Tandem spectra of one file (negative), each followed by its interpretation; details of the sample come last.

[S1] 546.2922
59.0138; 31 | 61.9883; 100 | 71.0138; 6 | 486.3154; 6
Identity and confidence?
The ion is best explained as C26H44NO11-. Energy setting: 27.5.
Peak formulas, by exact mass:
  m/z 59.0138 C2H3O2-
  m/z 71.0138 C3H3O2-

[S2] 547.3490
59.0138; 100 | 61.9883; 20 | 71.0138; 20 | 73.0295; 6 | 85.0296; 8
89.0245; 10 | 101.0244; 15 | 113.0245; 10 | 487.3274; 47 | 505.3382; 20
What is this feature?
Composition C28H51O10-; not identified further. Confidence 0.99. Energy setting: 27.5.
Peak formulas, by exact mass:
  m/z 59.0138 C2H3O2-
  m/z 71.0138 C3H3O2-
  m/z 73.0295 C3H5O2-
  m/z 85.0296 C4H5O2-
  m/z 89.0245 C3H5O3-
  m/z 101.0244 C4H5O3-
  m/z 113.0245 C5H5O3-
  m/z 505.3382 C26H49O9- (loss of C2H2O)

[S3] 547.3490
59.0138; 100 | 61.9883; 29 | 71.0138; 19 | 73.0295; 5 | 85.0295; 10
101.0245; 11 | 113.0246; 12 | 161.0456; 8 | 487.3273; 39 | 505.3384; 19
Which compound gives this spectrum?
Composition C28H51O10-; not identified further. Confidence 0.99. Energy setting: 27.5.
Peak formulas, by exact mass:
  m/z 59.0138 C2H3O2-
  m/z 71.0138 C3H3O2-
  m/z 73.0295 C3H5O2-
  m/z 85.0295 C4H5O2-
  m/z 101.0245 C4H5O3-
  m/z 113.0246 C5H5O3-
  m/z 161.0456 C6H9O5-
  m/z 505.3384 C26H49O9- (loss of C2H2O)

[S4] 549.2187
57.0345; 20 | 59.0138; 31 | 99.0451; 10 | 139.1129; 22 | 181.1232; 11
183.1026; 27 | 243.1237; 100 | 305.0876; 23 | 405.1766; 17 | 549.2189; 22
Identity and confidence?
Composition C24H37O14-; not identified further. Confidence 0.99. Energy setting: 27.5.
Peak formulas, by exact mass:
  m/z 57.0345 C3H5O-
  m/z 59.0138 C2H3O2-
  m/z 99.0451 C5H7O2-
  m/z 139.1129 C9H15O-
  m/z 181.1232 C11H17O2-
  m/z 183.1026 C10H15O3-
  m/z 243.1237 C12H19O5-
  m/z 405.1766 C18H29O10-
  m/z 549.2189 C24H37O14- (precursor)

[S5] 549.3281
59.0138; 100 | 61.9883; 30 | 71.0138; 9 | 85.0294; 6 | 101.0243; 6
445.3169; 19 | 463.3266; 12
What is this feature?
Composition C27H49O11-; not identified further. Confidence 0.98. Energy setting: 27.5.
Peak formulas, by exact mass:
  m/z 59.0138 C2H3O2-
  m/z 71.0138 C3H3O2-
  m/z 85.0294 C4H5O2-
  m/z 101.0243 C4H5O3-

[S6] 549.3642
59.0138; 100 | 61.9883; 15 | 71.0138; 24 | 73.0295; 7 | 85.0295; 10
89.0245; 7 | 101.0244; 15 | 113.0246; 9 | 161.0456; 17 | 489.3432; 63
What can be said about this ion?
Composition C28H53O10-; not identified further. Confidence 0.99. Energy setting: 27.5.
Peak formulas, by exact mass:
  m/z 59.0138 C2H3O2-
  m/z 71.0138 C3H3O2-
  m/z 73.0295 C3H5O2-
  m/z 85.0295 C4H5O2-
  m/z 89.0245 C3H5O3-
  m/z 101.0244 C4H5O3-
  m/z 113.0246 C5H5O3-
  m/z 161.0456 C6H9O5-

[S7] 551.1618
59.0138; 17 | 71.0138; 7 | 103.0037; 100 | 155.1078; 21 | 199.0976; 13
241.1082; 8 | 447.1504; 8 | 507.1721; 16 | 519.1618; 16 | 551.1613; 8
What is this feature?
C22H31O16-; most likely C22H32O16 as [M-H]-. No structure assigned. Confidence 0.98. Energy setting: 27.5.
Peak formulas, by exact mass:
  m/z 59.0138 C2H3O2-
  m/z 71.0138 C3H3O2-
  m/z 103.0037 C3H3O4-
  m/z 155.1078 C9H15O2-
  m/z 199.0976 C10H15O4-
  m/z 241.1082 C12H17O5-
  m/z 507.1721 C21H31O14- (loss of CO2)
  m/z 551.1613 C22H31O16- (precursor)

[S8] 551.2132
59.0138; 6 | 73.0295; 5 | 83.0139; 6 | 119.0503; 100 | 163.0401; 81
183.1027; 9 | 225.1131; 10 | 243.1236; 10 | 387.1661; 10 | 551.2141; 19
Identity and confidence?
C27H35O12-; most likely C27H36O12 as [M-H]-. No structure assigned. Confidence 0.99. Energy setting: 27.5.
Peak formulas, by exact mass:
  m/z 59.0138 C2H3O2-
  m/z 73.0295 C3H5O2-
  m/z 83.0139 C4H3O2-
  m/z 119.0503 C8H7O-
  m/z 163.0401 C9H7O3-
  m/z 183.1027 C10H15O3-
  m/z 225.1131 C12H17O4-
  m/z 387.1661 C18H27O9-
  m/z 551.2141 C27H35O12- (precursor)

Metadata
Source given for the study: Sedum alfredii
Instrument: Q Exactive
Project: Reference metabolome of Sedum alfredii, several tissues, redundant spectra removed
